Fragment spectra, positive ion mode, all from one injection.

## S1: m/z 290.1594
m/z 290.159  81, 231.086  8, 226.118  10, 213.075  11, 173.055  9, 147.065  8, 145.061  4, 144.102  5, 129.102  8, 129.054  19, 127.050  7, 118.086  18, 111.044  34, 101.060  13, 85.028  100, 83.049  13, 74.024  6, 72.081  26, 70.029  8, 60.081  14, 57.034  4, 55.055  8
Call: Level 3: CAR 6:1;O2 | C13H23NO6 | [M+H]+. RT = 1.2 min.
Peak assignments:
  290.159 precursor
  231.086 C10H15O6+ loss of C3H9N
  213.075 C10H13O5+ loss of C3H11NO
  147.065 C6H11O4+ loss of C7H13NO2
  144.102 C7H14NO2+ loss of C6H10O4
  129.054 C6H9O3+ loss of C7H15NO3
  118.086 C5H12NO2+ loss of C8H12O4
  111.044 C6H7O2+ loss of C7H17NO4
  101.060 C5H9O2+ loss of C8H15NO4
  85.028 C4H5O2+
  83.049 C5H7O+
  74.024 C2H4NO2+
  72.081 C4H10N+
  70.029 C3H4NO+
  60.081 C3H10N+
  57.034 C3H5O+
  55.055 C4H7+

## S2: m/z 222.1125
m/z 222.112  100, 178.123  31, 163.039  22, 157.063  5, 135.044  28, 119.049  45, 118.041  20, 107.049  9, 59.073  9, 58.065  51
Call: The ion is C12H16NO3+. Confidence 1.00. RT = 1.3 min.
Peak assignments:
  222.112 precursor
  178.123 C11H16NO+ loss of CO2
  163.039 C9H7O3+ loss of C3H9N
  135.044 C8H7O2+ loss of C4H9NO
  119.049 C8H7O+ loss of C4H9NO2
  118.041 C8H6O+•
  107.049 C7H7O+ loss of C5H9NO2
  58.065 C3H8N+ loss of C9H8O3

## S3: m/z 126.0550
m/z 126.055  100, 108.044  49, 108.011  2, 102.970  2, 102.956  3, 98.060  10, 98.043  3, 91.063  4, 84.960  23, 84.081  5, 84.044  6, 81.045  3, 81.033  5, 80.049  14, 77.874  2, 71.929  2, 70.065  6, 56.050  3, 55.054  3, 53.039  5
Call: C6H8NO2+; most likely C6H7NO2 as [M+H]+. No structure assigned. Confidence 0.91. RT = 1.3 min.
Chance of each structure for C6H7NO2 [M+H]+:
  4-Aminocatechol, Nc1ccc(O)c(O)c1, p=0.13
  3-aminobenzene-1,2-diol, Nc1cccc(O)c1O, p=0.03
  4-aminobenzene-1,3-diol, Nc1ccc(O)cc1O, p=0.03
  none of these, p=0.81
Peak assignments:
  126.055 precursor
  108.044 C6H6NO+ loss of H2O
  98.060 C5H8NO+ loss of CO
  84.044 C4H6NO+ loss of C2H2O
  81.033 C5H5O+ loss of CH3NO
  80.049 C5H6N+ loss of CH2O2
  70.065 C4H8N+ loss of C2O2
  56.050 C3H6N+ loss of C3H2O2
  55.054 C4H7+ loss of C2HNO2
  53.039 C4H5+ loss of C2H3NO2

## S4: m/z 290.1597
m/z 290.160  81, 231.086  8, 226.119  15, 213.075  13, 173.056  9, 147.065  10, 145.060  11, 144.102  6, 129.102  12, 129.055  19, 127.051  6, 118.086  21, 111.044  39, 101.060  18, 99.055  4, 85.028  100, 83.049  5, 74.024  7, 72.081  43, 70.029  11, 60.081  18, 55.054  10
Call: acylcarnitine; CAR 6:1;O2; C13H23NO6; [M+H]+. The places of the oxygens and of any double bond are not determined. RT = 1.3 min.
Peak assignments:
  290.160 precursor
  231.086 C10H15O6+ loss of C3H9N
  213.075 C10H13O5+ loss of C3H11NO
  147.065 C6H11O4+ loss of C7H13NO2
  144.102 C7H14NO2+ loss of C6H10O4
  129.055 C6H9O3+ loss of C7H15NO3
  118.086 C5H12NO2+ loss of C8H12O4
  111.044 C6H7O2+ loss of C7H17NO4
  101.060 C5H9O2+ loss of C8H15NO4
  85.028 C4H5O2+
  83.049 C5H7O+
  74.024 C2H4NO2+
  72.081 C4H10N+
  70.029 C3H4NO+
  60.081 C3H10N+
  55.054 C4H7+

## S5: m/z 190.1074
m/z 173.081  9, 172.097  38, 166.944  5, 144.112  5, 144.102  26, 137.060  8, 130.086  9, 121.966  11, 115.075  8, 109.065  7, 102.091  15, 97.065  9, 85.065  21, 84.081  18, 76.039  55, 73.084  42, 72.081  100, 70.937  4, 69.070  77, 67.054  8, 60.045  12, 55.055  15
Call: The ion is C8H16NO4+. Likely class: Carboxylic acids and derivatives. Confidence 1.00. RT = 1.3 min.
Peak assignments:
  173.081 C8H13O4+ loss of NH3
  172.097 C8H14NO3+ loss of H2O
  144.102 C7H14NO2+ loss of CH2O2
  137.060 C8H9O2+ loss of 2 H2O + NH3
  130.086 C6H12NO2+ loss of C2H4O2
  115.075 C6H11O2+ loss of C2H5NO2
  109.065 C7H9O+ loss of CH7NO3
  102.091 C5H12NO+ loss of C3H4O3
  97.065 C6H9O+ loss of C2H7NO3
  85.065 C5H9O+ loss of C3H7NO3
  84.081 C5H10N+ loss of C3H6O4
  76.039 C2H6NO2+ loss of C6H10O2
  72.081 C4H10N+ loss of C4H6O4
  69.070 C5H9+ loss of C3H7NO4
  67.054 C5H7+ loss of C3H9NO4
  60.045 C2H6NO+ loss of C6H10O3
  55.055 C4H7+ loss of C4H9NO4

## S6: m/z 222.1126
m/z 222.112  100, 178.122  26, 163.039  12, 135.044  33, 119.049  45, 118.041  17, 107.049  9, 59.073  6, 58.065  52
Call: The ion is C12H16NO3+. Confidence 1.00. RT = 1.3 min.
Peak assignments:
  222.112 precursor
  178.122 C11H16NO+ loss of CO2
  163.039 C9H7O3+ loss of C3H9N
  135.044 C8H7O2+ loss of C4H9NO
  119.049 C8H7O+ loss of C4H9NO2
  118.041 C8H6O+•
  107.049 C7H7O+ loss of C5H9NO2
  58.065 C3H8N+ loss of C9H8O3

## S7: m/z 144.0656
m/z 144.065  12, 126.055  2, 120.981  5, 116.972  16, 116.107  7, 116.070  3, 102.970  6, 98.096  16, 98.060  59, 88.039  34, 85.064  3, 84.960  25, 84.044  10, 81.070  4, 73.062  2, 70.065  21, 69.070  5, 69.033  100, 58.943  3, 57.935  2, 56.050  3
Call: The ion is C6H10NO3+. Likely class: Carboxylic acids and derivatives. Confidence 0.99. RT = 1.3 min.
Peak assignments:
  144.065 precursor
  98.060 C5H8NO+ loss of CH2O2
  88.039 C3H6NO2+ loss of C3H4O
  84.044 C4H6NO+ loss of C2H4O2
  70.065 C4H8N+ loss of C2H2O3
  69.070 C5H9+ loss of CHNO3
  69.033 C4H5O+ loss of C2H5NO2

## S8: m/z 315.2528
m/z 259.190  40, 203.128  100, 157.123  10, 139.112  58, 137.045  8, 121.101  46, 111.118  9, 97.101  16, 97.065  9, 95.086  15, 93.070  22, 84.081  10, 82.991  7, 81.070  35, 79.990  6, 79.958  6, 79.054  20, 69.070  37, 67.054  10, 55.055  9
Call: [M+H]+, C18H34O4, CCCCOC(=O)CCCCCCCCC(=O)OCCCC, Dibutyl sebacate [level 2] Regioisomers cannot be ruled out by MS2. Class: Lipids and lipid-like molecules > Fatty Acyls. RT = 1.4 min.
Peak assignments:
  259.190 C14H27O4+ (*OC(=O)CCCCCCCCC(=O)OCCCC)
  203.128 C10H19O4+ loss of C8H16
  157.123 C9H17O2+ (*CCCCC(=O)OCCCC)
  139.112 C9H15O+ loss of C9H20O3
  121.101 C9H13+ loss of C9H22O4
  111.118 C8H15+
  97.101 C7H13+
  97.065 C6H9O+
  95.086 C7H11+
  93.070 C7H9+
  81.070 C6H9+
  79.054 C6H7+
  69.070 C5H9+
  67.054 C5H7+
  55.055 C4H7+

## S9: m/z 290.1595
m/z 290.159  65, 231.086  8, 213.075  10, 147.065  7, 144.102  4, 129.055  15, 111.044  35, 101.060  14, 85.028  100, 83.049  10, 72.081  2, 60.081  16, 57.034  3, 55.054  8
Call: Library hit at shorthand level: CAR 6:1;O2 | C13H23NO6 | [M+H]+. (acylcarnitine). RT = 1.4 min.
Peak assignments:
  290.159 precursor
  231.086 C10H15O6+ loss of C3H9N
  213.075 C10H13O5+ loss of C3H11NO
  144.102 C7H14NO2+ loss of C6H10O4
  129.055 C6H9O3+ loss of C7H15NO3
  111.044 C6H7O2+ loss of C7H17NO4
  101.060 C5H9O2+ loss of C8H15NO4
  85.028 C4H5O2+
  83.049 C5H7O+
  60.081 C3H10N+
  57.034 C3H5O+
  55.054 C4H7+

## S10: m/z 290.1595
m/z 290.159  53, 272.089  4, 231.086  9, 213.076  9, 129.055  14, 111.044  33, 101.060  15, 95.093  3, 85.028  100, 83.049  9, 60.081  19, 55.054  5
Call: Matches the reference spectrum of CAR 6:1;O2: C13H23NO6, ion [M+H]+. RT = 1.5 min.
Peak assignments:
  290.159 precursor
  231.086 C10H15O6+ loss of C3H9N
  213.076 C10H13O5+ loss of C3H11NO
  129.055 C6H9O3+ loss of C7H15NO3
  111.044 C6H7O2+ loss of C7H17NO4
  101.060 C5H9O2+ loss of C8H15NO4
  85.028 C4H5O2+
  83.049 C5H7O+
  60.081 C3H10N+
  55.054 C4H7+

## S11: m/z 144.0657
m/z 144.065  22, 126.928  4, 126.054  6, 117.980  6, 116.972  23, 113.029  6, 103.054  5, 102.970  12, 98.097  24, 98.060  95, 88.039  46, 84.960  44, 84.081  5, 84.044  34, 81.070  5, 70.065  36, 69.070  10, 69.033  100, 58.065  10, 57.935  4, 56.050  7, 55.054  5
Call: The ion is C6H10NO3+. Confidence 0.99. RT = 1.5 min.
Peak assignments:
  144.065 precursor
  126.054 C6H8NO2+ loss of H2O
  98.060 C5H8NO+ loss of CH2O2
  88.039 C3H6NO2+ loss of C3H4O
  84.044 C4H6NO+ loss of C2H4O2
  70.065 C4H8N+ loss of C2H2O3
  69.070 C5H9+ loss of CHNO3
  69.033 C4H5O+ loss of C2H5NO2
  58.065 C3H8N+ loss of C3H2O3
  56.050 C3H6N+ loss of C3H4O3
  55.054 C4H7+ loss of C2H3NO3

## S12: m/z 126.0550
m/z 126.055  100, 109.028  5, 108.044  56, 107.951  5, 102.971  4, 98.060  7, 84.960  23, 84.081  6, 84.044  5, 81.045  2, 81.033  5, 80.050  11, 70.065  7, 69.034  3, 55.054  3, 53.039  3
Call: C6H8NO2+; most likely C6H7NO2 as [M+H]+. No structure assigned. Likely class: Phenols. Confidence 0.94. RT = 1.5 min.
Chance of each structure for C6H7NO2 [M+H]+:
  4-aminobenzene-1,3-diol, Nc1ccc(O)cc1O, p=0.15
  4-Aminocatechol, Nc1ccc(O)c(O)c1, p=0.12
  3-aminobenzene-1,2-diol, Nc1cccc(O)c1O, p=0.07
  2-aminobenzene-1,3-diol, Nc1c(O)cccc1O, p=0.05
  aminohydroquinone, Nc1cc(O)ccc1O, p=0.04
  none of these, p=0.57
Peak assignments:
  126.055 precursor
  109.028 C6H5O2+ loss of NH3
  108.044 C6H6NO+ loss of H2O
  98.060 C5H8NO+ loss of CO
  84.044 C4H6NO+ loss of C2H2O
  81.033 C5H5O+ loss of CH3NO
  80.050 C5H6N+ loss of CH2O2
  70.065 C4H8N+ loss of C2O2
  69.034 C4H5O+ loss of C2H3NO
  55.054 C4H7+ loss of C2HNO2
  53.039 C4H5+ loss of C2H3NO2

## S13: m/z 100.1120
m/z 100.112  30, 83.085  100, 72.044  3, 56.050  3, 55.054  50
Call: The ion is C6H14N+. Likely class: Organonitrogen compounds. Confidence 1.00. RT = 1.5 min.
Peak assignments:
  100.112 precursor
  83.085 C6H11+ loss of NH3
  55.054 C4H7+ loss of C2H7N

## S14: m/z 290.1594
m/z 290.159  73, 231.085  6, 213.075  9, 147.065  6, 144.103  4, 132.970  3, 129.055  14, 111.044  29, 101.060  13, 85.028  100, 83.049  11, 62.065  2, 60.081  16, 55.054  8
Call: C13H23NO6, seen as [M+H]+: CAR 6:1;O2. RT = 1.5 min.
Peak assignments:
  290.159 precursor
  213.075 C10H13O5+ loss of C3H11NO
  144.103 C7H14NO2+ loss of C6H10O4
  129.055 C6H9O3+ loss of C7H15NO3
  111.044 C6H7O2+ loss of C7H17NO4
  101.060 C5H9O2+ loss of C8H15NO4
  85.028 C4H5O2+
  83.049 C5H7O+
  60.081 C3H10N+
  55.054 C4H7+

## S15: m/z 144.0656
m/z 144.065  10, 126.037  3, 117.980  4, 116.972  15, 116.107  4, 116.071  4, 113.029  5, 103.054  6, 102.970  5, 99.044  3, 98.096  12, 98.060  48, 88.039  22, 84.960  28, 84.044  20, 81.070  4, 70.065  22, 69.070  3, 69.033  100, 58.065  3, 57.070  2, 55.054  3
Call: The ion is C6H10NO3+. Confidence 1.00. RT = 1.5 min.
Chance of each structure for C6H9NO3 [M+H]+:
  2-(2-methylprop-2-enoylamino)acetic acid, C=C(C)C(=O)NCC(=O)O, p=0.18
  2-Butenoylglycine, CC=CC(=O)NCC(=O)O, p=0.08
  none of these, p=0.74
Peak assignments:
  144.065 precursor
  98.060 C5H8NO+ loss of CH2O2
  88.039 C3H6NO2+ loss of C3H4O
  84.044 C4H6NO+ loss of C2H4O2
  70.065 C4H8N+ loss of C2H2O3
  69.033 C4H5O+ loss of C2H5NO2

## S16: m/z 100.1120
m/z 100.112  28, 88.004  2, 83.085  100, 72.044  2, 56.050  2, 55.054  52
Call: The ion is C6H14N+. Likely class: Organonitrogen compounds. Confidence 1.00. RT = 1.6 min.
Peak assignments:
  100.112 precursor
  83.085 C6H11+ loss of NH3
  55.054 C4H7+ loss of C2H7N

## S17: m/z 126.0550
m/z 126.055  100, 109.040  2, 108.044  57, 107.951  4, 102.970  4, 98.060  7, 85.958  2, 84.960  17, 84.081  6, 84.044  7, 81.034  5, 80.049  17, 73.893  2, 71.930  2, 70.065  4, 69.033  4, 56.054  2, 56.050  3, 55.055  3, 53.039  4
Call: C6H8NO2+; most likely C6H7NO2 as [M+H]+. No structure assigned. Confidence 0.91. RT = 1.6 min.
Chance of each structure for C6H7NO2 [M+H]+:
  4-Aminocatechol, Nc1ccc(O)c(O)c1, p=0.13
  3-aminobenzene-1,2-diol, Nc1cccc(O)c1O, p=0.03
  4-aminobenzene-1,3-diol, Nc1ccc(O)cc1O, p=0.03
  none of these, p=0.81
Peak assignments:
  126.055 precursor
  108.044 C6H6NO+ loss of H2O
  98.060 C5H8NO+ loss of CO
  84.044 C4H6NO+ loss of C2H2O
  81.034 C5H5O+ loss of CH3NO
  80.049 C5H6N+ loss of CH2O2
  70.065 C4H8N+ loss of C2O2
  69.033 C4H5O+ loss of C2H3NO
  56.050 C3H6N+ loss of C3H2O2
  55.055 C4H7+ loss of C2HNO2
  53.039 C4H5+ loss of C2H3NO2

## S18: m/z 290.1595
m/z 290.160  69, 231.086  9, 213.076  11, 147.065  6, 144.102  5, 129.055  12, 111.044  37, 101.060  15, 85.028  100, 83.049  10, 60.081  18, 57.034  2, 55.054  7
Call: C13H23NO6, seen as [M+H]+: CAR 6:1;O2. The places of the oxygens and of any double bond are not determined. RT = 1.6 min.
Peak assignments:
  290.160 precursor
  231.086 C10H15O6+ loss of C3H9N
  213.076 C10H13O5+ loss of C3H11NO
  144.102 C7H14NO2+ loss of C6H10O4
  129.055 C6H9O3+ loss of C7H15NO3
  111.044 C6H7O2+ loss of C7H17NO4
  101.060 C5H9O2+ loss of C8H15NO4
  85.028 C4H5O2+
  83.049 C5H7O+
  60.081 C3H10N+
  57.034 C3H5O+
  55.054 C4H7+

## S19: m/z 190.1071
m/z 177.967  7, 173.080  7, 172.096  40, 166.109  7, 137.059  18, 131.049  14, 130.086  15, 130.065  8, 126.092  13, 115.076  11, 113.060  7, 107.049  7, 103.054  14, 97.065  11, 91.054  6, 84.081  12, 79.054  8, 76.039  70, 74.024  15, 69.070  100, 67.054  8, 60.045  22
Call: The ion is C8H16NO4+. Likely class: Carboxylic acids and derivatives. Confidence 1.00. RT = 1.6 min.
Peak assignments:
  173.080 C8H13O4+ loss of NH3
  172.096 C8H14NO3+ loss of H2O
  137.059 C8H9O2+ loss of 2 H2O + NH3
  130.086 C6H12NO2+ loss of C2H4O2
  126.092 C7H12NO+ loss of CH2O2 + H2O
  115.076 C6H11O2+ loss of C2H5NO2
  113.060 C6H9O2+ loss of C2H7NO2
  107.049 C7H7O+ loss of CH9NO3
  97.065 C6H9O+ loss of C2H7NO3
  91.054 C7H7+ loss of CH9NO4
  84.081 C5H10N+ loss of C3H6O4
  79.054 C6H7+ loss of C2H9NO4
  76.039 C2H6NO2+ loss of C6H10O2
  74.024 C2H4NO2+ loss of C6H12O2
  69.070 C5H9+ loss of C3H7NO4
  67.054 C5H7+ loss of C3H9NO4
  60.045 C2H6NO+ loss of C6H10O3

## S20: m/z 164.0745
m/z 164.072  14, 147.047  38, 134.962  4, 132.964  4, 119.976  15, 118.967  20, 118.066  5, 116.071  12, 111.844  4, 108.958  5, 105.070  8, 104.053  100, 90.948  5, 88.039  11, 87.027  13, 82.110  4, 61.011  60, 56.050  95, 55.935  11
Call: Level 3: C6H13NO2S | [M+H]+ | Methionine methyl ester or isomer | COC(=O)C(N)CCSC. (Organic acids and derivatives > Carboxylic acids and derivatives). RT = 1.6 min.
Peak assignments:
  164.072 precursor
  147.047 C6H11O2S+ loss of NH3
  116.071 C5H10NO2+ loss of CH4S
  104.053 C4H10NS+ loss of C2H4O2
  88.039 C3H6NO2+ loss of C3H8S
  87.027 C4H7S+ loss of C2H7NO2
  61.011 C2H5S+ loss of C4H9NO2
  56.050 C3H6N+ loss of C3H8O2S

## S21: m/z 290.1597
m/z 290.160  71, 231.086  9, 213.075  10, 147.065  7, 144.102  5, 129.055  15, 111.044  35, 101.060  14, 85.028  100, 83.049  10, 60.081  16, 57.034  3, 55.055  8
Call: Lipid CAR 6:1;O2 (C13H23NO6, [M+H]+), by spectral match. RT = 1.6 min.
Peak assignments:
  290.160 precursor
  231.086 C10H15O6+ loss of C3H9N
  213.075 C10H13O5+ loss of C3H11NO
  144.102 C7H14NO2+ loss of C6H10O4
  129.055 C6H9O3+ loss of C7H15NO3
  111.044 C6H7O2+ loss of C7H17NO4
  101.060 C5H9O2+ loss of C8H15NO4
  85.028 C4H5O2+
  83.049 C5H7O+
  60.081 C3H10N+
  57.034 C3H5O+
  55.055 C4H7+

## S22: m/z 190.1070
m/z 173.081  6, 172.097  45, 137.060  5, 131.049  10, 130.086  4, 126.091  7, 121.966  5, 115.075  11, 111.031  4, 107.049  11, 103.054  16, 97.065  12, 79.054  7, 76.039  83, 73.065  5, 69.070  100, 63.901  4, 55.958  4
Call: The ion is C8H16NO4+. Confidence 1.00. RT = 1.7 min.
Peak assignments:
  173.081 C8H13O4+ loss of NH3
  172.097 C8H14NO3+ loss of H2O
  137.060 C8H9O2+ loss of 2 H2O + NH3
  130.086 C6H12NO2+ loss of C2H4O2
  126.091 C7H12NO+ loss of CH2O2 + H2O
  115.075 C6H11O2+ loss of C2H5NO2
  107.049 C7H7O+ loss of CH9NO3
  97.065 C6H9O+ loss of C2H7NO3
  79.054 C6H7+ loss of C2H9NO4
  76.039 C2H6NO2+ loss of C6H10O2
  73.065 C4H9O+ loss of C4H7NO3
  69.070 C5H9+ loss of C3H7NO4

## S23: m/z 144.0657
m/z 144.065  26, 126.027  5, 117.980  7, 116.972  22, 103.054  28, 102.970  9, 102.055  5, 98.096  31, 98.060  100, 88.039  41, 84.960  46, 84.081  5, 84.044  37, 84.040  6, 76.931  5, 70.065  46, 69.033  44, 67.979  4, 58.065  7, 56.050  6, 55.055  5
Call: The ion is C6H10NO3+. Likely class: Carboxylic acids and derivatives. Confidence 0.99. RT = 1.7 min.
Peak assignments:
  144.065 precursor
  102.055 C4H8NO2+ loss of C2H2O
  98.060 C5H8NO+ loss of CH2O2
  88.039 C3H6NO2+ loss of C3H4O
  84.044 C4H6NO+ loss of C2H4O2
  70.065 C4H8N+ loss of C2H2O3
  69.033 C4H5O+ loss of C2H5NO2
  58.065 C3H8N+ loss of C3H2O3
  56.050 C3H6N+ loss of C3H4O3
  55.055 C4H7+ loss of C2H3NO3

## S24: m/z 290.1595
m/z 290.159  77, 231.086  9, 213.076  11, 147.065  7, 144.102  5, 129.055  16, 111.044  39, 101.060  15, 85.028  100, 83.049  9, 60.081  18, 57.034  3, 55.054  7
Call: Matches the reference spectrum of CAR 6:1;O2: C13H23NO6, ion [M+H]+. The places of the oxygens and of any double bond are not determined. RT = 1.7 min.
Peak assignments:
  290.159 precursor
  231.086 C10H15O6+ loss of C3H9N
  213.076 C10H13O5+ loss of C3H11NO
  144.102 C7H14NO2+ loss of C6H10O4
  129.055 C6H9O3+ loss of C7H15NO3
  111.044 C6H7O2+ loss of C7H17NO4
  101.060 C5H9O2+ loss of C8H15NO4
  85.028 C4H5O2+
  83.049 C5H7O+
  60.081 C3H10N+
  57.034 C3H5O+
  55.054 C4H7+

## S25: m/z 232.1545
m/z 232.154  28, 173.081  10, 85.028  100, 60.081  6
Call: The ion is C11H22NO4+. Confidence 1.00. RT = 1.7 min.
Peak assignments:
  232.154 precursor
  173.081 C8H13O4+ loss of C3H9N
  85.028 C4H5O2+ loss of C7H17NO2
  60.081 C3H10N+ loss of C8H12O4

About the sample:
Source: Mus musculus
Instrument: Q Exactive
Genotype: Baat knockout
Extract: 70% methanol
Material: kidney
Project: BAAT knockout mouse metabolome
Tags: Mouse, bile acid, BAAT
